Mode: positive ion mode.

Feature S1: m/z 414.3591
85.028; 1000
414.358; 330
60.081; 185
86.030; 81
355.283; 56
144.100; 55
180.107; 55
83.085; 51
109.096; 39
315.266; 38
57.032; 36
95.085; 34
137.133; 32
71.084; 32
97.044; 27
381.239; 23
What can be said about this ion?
CAR 17:0, C24H47NO4, [M+H]+; acylcarnitine by its class-specific fragments. The spectrum gives chain length, not branching or attachment site. Retention time: 15.9 min.
Assigned peaks: 60.081 C3H10N+ | 83.085 C6H11+ | 85.028 C4H5O2+ | 355.283 C21H39O4+ (C3H9N lost) | 414.358 precursor

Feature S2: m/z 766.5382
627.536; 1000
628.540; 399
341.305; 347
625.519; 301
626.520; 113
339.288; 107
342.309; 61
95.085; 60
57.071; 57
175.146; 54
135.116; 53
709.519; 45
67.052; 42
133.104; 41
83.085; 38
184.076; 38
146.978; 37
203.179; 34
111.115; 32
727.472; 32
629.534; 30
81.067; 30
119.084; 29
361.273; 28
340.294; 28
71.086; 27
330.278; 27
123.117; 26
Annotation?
Composition C43H77NO8P+; not identified further. Class: Glycerophospholipids. Confidence 0.92. Retention time: 16.3 min.
Assigned peaks: 57.071 C4H9+ | 95.085 C7H11+ | 135.116 C10H15+ | 339.288 C21H39O3+ | 341.305 C21H41O3+ | 625.519 C41H69O4+ (C2H8NO4P lost) | 627.536 C41H71O4+ (C2H6NO4P lost) | 709.519 C41H74O7P+ (C2H3NO lost)

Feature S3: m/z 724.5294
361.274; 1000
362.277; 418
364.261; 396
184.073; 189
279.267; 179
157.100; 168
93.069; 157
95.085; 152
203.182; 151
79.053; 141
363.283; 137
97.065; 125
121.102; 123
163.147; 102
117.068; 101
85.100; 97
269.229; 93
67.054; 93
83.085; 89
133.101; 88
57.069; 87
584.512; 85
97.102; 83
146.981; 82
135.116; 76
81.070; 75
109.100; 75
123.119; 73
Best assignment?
Composition C41H75NO7P+; not identified further. Class: Glycerophospholipids. Confidence 0.99. Retention time: 16.4 min.
Assigned peaks: 57.069 C4H9+ | 67.054 C5H7+ | 79.053 C6H7+ | 81.070 C6H9+ | 83.085 C6H11+ | 93.069 C7H9+ | 95.085 C7H11+ | 97.065 C6H9O+ | 109.100 C8H13+ | 133.101 C10H13+ | 135.116 C10H15+ | 157.100 C12H13+ | 163.147 C12H19+ | 184.073 C5H15NO4P+ | 279.267 C19H35O+ | 361.274 C23H37O3+

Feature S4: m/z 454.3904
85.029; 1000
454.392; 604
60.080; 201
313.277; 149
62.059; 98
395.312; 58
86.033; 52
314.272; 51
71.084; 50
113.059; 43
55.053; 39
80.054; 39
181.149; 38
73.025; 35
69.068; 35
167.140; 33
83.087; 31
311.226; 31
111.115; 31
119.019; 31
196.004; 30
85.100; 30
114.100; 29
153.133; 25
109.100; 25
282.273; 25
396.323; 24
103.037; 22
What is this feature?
acylcarnitine; CAR 20:1; C27H51NO4; [M+H]+. The chain is known only by its carbons and double bonds. Retention time: 16.8 min.
Assigned peaks: 60.080 C3H10N+ | 62.059 C2H8NO+ | 71.084 C5H11+ | 85.029 C4H5O2+ | 113.059 C6H9O2+ | 454.392 precursor

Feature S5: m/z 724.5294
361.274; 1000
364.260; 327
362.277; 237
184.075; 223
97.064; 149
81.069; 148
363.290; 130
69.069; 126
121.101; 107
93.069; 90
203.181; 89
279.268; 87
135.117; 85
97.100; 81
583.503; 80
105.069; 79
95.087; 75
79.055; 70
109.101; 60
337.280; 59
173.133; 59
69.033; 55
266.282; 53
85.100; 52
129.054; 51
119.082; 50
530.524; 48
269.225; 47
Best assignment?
Composition C41H75NO7P+; not identified further. Class: Glycerophospholipids. Confidence 1.00. Retention time: 16.9 min.
Assigned peaks: 69.033 C4H5O+ | 69.069 C5H9+ | 93.069 C7H9+ | 97.064 C6H9O+ | 105.069 C8H9+ | 109.101 C8H13+ | 121.101 C9H13+ | 129.054 C6H9O3+ | 135.117 C10H15+ | 173.133 C13H17+ | 184.075 C12H10NO+ | 269.225 C20H29+ | 279.268 C19H35O+ | 361.274 C23H37O3+ | 363.290 C23H39O3+ | 364.260 C18H39NO4P+

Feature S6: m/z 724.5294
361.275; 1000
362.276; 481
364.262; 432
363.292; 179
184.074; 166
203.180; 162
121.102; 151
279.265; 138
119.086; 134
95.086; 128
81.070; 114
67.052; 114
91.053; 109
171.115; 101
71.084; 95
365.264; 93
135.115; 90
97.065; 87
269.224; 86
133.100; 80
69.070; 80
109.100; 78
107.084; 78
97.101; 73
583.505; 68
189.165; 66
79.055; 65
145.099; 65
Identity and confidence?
Composition C41H75NO7P+; not identified further. Class: Glycerophospholipids. Confidence 1.00. Retention time: 16.9 min.
Assigned peaks: 69.070 C5H9+ | 81.070 C6H9+ | 91.053 C7H7+ | 95.086 C7H11+ | 97.065 C6H9O+ | 97.101 C7H13+ | 109.100 C8H13+ | 119.086 C9H11+ | 121.102 C9H13+ | 133.100 C10H13+ | 184.074 C5H15NO4P+ | 189.165 C14H21+ | 203.180 C15H23+ | 363.292 C26H37N+• | 583.505 C39H67O3+ (C2H8NO4P lost)

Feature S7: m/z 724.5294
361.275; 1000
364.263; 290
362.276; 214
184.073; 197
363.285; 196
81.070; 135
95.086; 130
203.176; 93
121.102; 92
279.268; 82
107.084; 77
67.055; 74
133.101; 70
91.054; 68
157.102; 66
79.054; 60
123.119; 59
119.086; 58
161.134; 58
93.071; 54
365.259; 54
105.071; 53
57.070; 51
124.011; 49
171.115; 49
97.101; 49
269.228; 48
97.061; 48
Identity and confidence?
Composition C41H75NO7P+; not identified further. Class: Glycerophospholipids. Confidence 1.00. Retention time: 17.4 min.
Assigned peaks: 57.070 C4H9+ | 67.055 C5H7+ | 79.054 C6H7+ | 81.070 C6H9+ | 91.054 C7H7+ | 97.101 C7H13+ | 119.086 C9H11+ | 121.102 C9H13+ | 133.101 C10H13+ | 157.102 C12H13+ | 184.073 C5H15NO4P+ | 279.268 C19H35O+ | 361.275 C23H37O3+ | 364.263 C25H34NO+

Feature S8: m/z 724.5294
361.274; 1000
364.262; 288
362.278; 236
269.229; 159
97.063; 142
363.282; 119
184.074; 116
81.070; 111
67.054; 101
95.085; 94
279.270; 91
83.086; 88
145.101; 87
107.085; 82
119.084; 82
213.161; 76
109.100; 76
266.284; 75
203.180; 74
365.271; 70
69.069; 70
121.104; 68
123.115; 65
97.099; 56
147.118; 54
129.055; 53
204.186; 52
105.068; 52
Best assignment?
Composition C41H75NO7P+; not identified further. Class: Glycerophospholipids. Confidence 1.00. Retention time: 17.4 min.
Assigned peaks: 67.054 C5H7+ | 69.069 C5H9+ | 81.070 C6H9+ | 83.086 C6H11+ | 95.085 C7H11+ | 107.085 C8H11+ | 109.100 C8H13+ | 119.084 C9H11+ | 145.101 C11H13+ | 147.118 C11H15+ | 184.074 C12H10NO+ | 203.180 C15H23+ | 266.284 C18H36N+ | 361.274 C23H37O3+

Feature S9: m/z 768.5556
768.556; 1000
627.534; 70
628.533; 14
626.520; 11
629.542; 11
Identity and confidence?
Composition C43H79NO8P+; not identified further. Class: Glycerophospholipids. Confidence 0.99. Retention time: 17.5 min.
Assigned peaks: 627.534 C41H71O4+ (C2H8NO4P lost) | 768.556 precursor

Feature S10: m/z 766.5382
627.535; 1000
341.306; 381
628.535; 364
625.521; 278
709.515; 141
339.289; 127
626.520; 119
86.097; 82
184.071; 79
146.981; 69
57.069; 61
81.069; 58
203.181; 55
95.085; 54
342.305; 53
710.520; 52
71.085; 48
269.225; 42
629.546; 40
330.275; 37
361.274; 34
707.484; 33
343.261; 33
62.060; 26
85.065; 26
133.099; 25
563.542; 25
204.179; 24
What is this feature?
Composition C43H77NO8P+; not identified further. Class: Glycerophospholipids. Confidence 0.92. Retention time: 17.7 min.
Assigned peaks: 57.069 C4H9+ | 71.085 C5H11+ | 86.097 C5H12N+ | 95.085 C7H11+ | 269.225 C20H29+ | 339.289 C21H39O3+ | 341.306 C21H41O3+ | 625.521 C41H69O4+ (C2H8NO4P lost) | 627.535 C41H71O4+ (C2H6NO4P lost) | 629.546 C41H73O4+ (C2H4NO4P lost) | 709.515 C41H74O7P+ (C2H3NO lost)

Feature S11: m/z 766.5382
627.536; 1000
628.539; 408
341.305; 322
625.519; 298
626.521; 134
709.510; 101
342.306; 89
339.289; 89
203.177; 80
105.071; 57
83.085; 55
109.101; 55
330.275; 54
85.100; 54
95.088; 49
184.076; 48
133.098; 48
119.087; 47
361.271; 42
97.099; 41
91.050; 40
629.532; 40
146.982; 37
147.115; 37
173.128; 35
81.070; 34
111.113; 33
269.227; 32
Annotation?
Composition C43H77NO8P+; not identified further. Class: Glycerophospholipids. Confidence 0.92. Retention time: 17.7 min.
Assigned peaks: 83.085 C6H11+ | 85.100 C6H13+ | 105.071 C8H9+ | 109.101 C8H13+ | 184.076 C12H10NO+ | 339.289 C21H39O3+ | 341.305 C21H41O3+ | 361.271 C23H37O3+ | 625.519 C41H69O4+ (C2H8NO4P lost) | 627.536 C41H71O4+ (C2H6NO4P lost)

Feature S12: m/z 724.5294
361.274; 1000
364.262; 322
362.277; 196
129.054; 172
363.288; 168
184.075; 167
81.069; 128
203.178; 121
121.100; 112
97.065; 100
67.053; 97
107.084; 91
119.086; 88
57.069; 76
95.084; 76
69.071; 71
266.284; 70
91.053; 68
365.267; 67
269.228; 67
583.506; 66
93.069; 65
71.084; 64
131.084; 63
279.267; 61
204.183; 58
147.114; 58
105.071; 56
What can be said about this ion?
Composition C41H75NO7P+; not identified further. Class: Glycerophospholipids. Confidence 1.00. Retention time: 17.9 min.
Assigned peaks: 57.069 C4H9+ | 67.053 C5H7+ | 81.069 C6H9+ | 93.069 C7H9+ | 97.065 C6H9O+ | 121.100 C9H13+ | 129.054 C6H9O3+ | 184.075 C12H10NO+ | 203.178 C15H23+ | 266.284 C18H36N+ | 279.267 C19H35O+ | 361.274 C23H37O3+ | 363.288 C23H39O3+ | 583.506 C39H67O3+ (C2H8NO4P lost)

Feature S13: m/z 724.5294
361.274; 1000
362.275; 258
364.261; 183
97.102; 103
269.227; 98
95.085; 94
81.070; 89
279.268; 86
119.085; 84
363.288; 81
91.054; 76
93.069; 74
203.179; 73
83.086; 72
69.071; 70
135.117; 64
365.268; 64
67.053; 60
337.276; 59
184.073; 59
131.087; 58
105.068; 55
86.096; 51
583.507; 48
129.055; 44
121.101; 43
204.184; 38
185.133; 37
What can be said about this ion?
Composition C41H75NO7P+; not identified further. Class: Glycerophospholipids. Confidence 0.99. Retention time: 17.9 min.
Assigned peaks: 69.071 C5H9+ | 81.070 C6H9+ | 83.086 C6H11+ | 86.096 C5H12N+ | 91.054 C7H7+ | 93.069 C7H9+ | 95.085 C7H11+ | 97.102 C7H13+ | 119.085 C9H11+ | 121.101 C9H13+ | 129.055 C6H9O3+ | 135.117 C10H15+ | 184.073 C5H15NO4P+ | 203.179 C15H23+ | 269.227 C20H29+ | 279.268 C19H35O+ | 361.274 C23H37O3+ | 363.288 C23H39O3+ | 364.261 C18H39NO4P+ | 365.268 C22H37O4+ | 583.507 C39H67O3+ (C2H8NO4P lost)

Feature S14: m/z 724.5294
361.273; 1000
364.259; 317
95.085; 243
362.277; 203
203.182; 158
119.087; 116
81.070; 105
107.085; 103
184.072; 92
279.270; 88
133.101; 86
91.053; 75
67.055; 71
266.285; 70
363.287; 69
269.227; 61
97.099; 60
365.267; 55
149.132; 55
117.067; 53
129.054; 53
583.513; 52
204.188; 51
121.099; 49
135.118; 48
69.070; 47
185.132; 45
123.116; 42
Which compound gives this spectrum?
Composition C41H75NO7P+; not identified further. Class: Glycerophospholipids. Confidence 1.00. Retention time: 18.4 min.
Assigned peaks: 67.055 C5H7+ | 69.070 C5H9+ | 81.070 C6H9+ | 91.053 C7H7+ | 95.085 C7H11+ | 107.085 C8H11+ | 123.116 C9H15+ | 129.054 C6H9O3+ | 133.101 C10H13+ | 149.132 C11H17+ | 185.132 C14H17+ | 266.285 C18H36N+ | 269.227 C20H29+ | 361.273 C23H37O3+ | 363.287 C23H39O3+ | 364.259 C18H39NO4P+ | 365.267 C22H37O4+

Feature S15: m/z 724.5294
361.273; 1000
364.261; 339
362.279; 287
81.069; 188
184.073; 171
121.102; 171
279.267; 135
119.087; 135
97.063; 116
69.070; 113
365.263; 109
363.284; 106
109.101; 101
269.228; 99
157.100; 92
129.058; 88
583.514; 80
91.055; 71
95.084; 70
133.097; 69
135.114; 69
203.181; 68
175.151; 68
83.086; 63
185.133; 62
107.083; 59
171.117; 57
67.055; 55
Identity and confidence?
Composition C41H75NO7P+; not identified further. Class: Glycerophospholipids. Confidence 0.99. Retention time: 18.4 min.
Assigned peaks: 67.055 C5H7+ | 69.070 C5H9+ | 81.069 C6H9+ | 83.086 C6H11+ | 91.055 C7H7+ | 109.101 C8H13+ | 157.100 C12H13+ | 171.117 C13H15+ | 184.073 C5H15NO4P+ | 185.133 C14H17+ | 269.228 C20H29+ | 279.267 C19H35O+ | 361.273 C23H37O3+

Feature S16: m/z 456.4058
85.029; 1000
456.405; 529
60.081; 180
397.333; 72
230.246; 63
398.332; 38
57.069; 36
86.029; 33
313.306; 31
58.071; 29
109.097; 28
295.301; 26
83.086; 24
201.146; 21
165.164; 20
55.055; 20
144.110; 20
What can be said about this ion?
acylcarnitine; CAR 20:0; C27H53NO4; [M+H]+. Retention time: 18.6 min.
Assigned peaks: 60.081 C3H10N+ | 85.029 C4H5O2+ | 230.246 C14H32NO+ | 397.333 C24H45O4+ (C3H9N lost) | 456.405 precursor

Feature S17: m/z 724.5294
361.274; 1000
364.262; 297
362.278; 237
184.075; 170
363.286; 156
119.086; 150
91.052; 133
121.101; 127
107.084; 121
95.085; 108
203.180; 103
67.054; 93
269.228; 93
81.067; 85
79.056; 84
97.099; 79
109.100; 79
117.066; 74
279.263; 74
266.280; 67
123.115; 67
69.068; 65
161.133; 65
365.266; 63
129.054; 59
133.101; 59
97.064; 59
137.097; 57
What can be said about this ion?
Composition C41H75NO7P+; not identified further. Class: Glycerophospholipids. Confidence 1.00. Retention time: 18.9 min.
Assigned peaks: 67.054 C5H7+ | 95.085 C7H11+ | 97.064 C6H9O+ | 109.100 C8H13+ | 119.086 C9H11+ | 121.101 C9H13+ | 129.054 C6H9O3+ | 133.101 C10H13+ | 137.097 C9H13O+ | 161.133 C12H17+ | 184.075 C12H10NO+ | 203.180 C15H23+ | 361.274 C23H37O3+

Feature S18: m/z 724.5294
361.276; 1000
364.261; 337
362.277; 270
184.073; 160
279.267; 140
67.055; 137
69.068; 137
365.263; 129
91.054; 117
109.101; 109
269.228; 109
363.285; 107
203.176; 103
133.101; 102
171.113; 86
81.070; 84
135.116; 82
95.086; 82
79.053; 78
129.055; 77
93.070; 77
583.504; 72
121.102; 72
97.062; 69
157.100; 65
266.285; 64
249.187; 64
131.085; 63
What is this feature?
Composition C41H75NO7P+; not identified further. Class: Glycerophospholipids. Confidence 0.99. Retention time: 18.9 min.
Assigned peaks: 67.055 C5H7+ | 79.053 C6H7+ | 81.070 C6H9+ | 91.054 C7H7+ | 93.070 C7H9+ | 95.086 C7H11+ | 109.101 C8H13+ | 121.102 C9H13+ | 129.055 C6H9O3+ | 131.085 C10H11+ | 133.101 C10H13+ | 135.116 C10H15+ | 184.073 C5H15NO4P+ | 266.285 C18H36N+ | 279.267 C19H35O+ | 583.504 C39H67O3+ (C2H8NO4P lost)

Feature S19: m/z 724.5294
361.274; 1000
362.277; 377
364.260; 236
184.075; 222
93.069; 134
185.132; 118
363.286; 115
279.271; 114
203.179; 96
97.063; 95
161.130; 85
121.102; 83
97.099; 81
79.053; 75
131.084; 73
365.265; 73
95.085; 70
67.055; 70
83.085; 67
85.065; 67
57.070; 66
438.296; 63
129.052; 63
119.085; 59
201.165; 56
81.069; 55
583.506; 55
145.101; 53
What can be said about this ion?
Composition C41H75NO7P+; not identified further. Class: Glycerophospholipids. Confidence 1.00. Retention time: 19.4 min.
Assigned peaks: 57.070 C4H9+ | 67.055 C5H7+ | 81.069 C6H9+ | 83.085 C6H11+ | 85.065 C5H9O+ | 93.069 C7H9+ | 95.085 C7H11+ | 119.085 C9H11+ | 145.101 C11H13+ | 184.075 C12H10NO+ | 185.132 C14H17+ | 203.179 C15H23+ | 361.274 C23H37O3+ | 364.260 C18H39NO4P+ | 438.296 C21H45NO6P+ | 583.506 C39H67O3+ (C2H8NO4P lost)

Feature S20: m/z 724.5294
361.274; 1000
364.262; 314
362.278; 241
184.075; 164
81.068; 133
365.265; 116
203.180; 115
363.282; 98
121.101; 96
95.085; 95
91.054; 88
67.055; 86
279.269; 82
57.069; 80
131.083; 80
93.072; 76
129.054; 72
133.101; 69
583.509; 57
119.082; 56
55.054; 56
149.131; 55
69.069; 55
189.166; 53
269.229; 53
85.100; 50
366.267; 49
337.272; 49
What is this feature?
Composition C41H75NO7P+; not identified further. Class: Glycerophospholipids. Confidence 1.00. Retention time: 19.4 min.
Assigned peaks: 55.054 C4H7+ | 57.069 C4H9+ | 67.055 C5H7+ | 91.054 C7H7+ | 95.085 C7H11+ | 121.101 C9H13+ | 129.054 C6H9O3+ | 133.101 C10H13+ | 184.075 C12H10NO+ | 203.180 C15H23+ | 279.269 C19H35O+ | 337.272 C21H37O3+ | 361.274 C23H37O3+ | 583.509 C39H67O3+ (C2H8NO4P lost)

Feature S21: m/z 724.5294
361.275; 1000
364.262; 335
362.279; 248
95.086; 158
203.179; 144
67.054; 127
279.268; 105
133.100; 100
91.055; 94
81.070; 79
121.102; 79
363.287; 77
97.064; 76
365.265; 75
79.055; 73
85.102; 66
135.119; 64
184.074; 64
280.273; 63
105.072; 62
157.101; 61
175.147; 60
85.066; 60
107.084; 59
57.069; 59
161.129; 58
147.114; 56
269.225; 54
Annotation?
Composition C41H75NO7P+; not identified further. Class: Glycerophospholipids. Confidence 1.00. Retention time: 19.9 min.
Assigned peaks: 57.069 C4H9+ | 67.054 C5H7+ | 81.070 C6H9+ | 85.066 C5H9O+ | 85.102 C6H13+ | 95.086 C7H11+ | 97.064 C6H9O+ | 121.102 C9H13+ | 157.101 C12H13+ | 175.147 C13H19+ | 203.179 C15H23+ | 269.225 C20H29+ | 279.268 C19H35O+ | 361.275 C23H37O3+ | 363.287 C23H39O3+

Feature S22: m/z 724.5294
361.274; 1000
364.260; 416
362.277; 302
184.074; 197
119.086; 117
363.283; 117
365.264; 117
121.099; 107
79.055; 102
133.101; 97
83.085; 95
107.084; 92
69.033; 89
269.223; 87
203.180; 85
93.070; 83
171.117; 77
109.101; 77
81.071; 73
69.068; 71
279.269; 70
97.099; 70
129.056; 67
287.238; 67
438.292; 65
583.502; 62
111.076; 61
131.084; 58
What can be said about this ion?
Composition C41H75NO7P+; not identified further. Class: Glycerophospholipids. Confidence 1.00. Retention time: 20.4 min.
Assigned peaks: 69.033 C4H5O+ | 79.055 C6H7+ | 83.085 C6H11+ | 93.070 C7H9+ | 107.084 C8H11+ | 109.101 C8H13+ | 119.086 C9H11+ | 133.101 C10H13+ | 171.117 C13H15+ | 203.180 C15H23+ | 279.269 C19H35O+ | 287.238 C20H31O+ | 361.274 C23H37O3+ | 364.260 C18H39NO4P+

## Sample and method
Species: Homo sapiens
Mass spectrometer: 6545 Q-TOF LC/MS
This injection: strain: A549; material: lung cancer cell lysate
Dataset: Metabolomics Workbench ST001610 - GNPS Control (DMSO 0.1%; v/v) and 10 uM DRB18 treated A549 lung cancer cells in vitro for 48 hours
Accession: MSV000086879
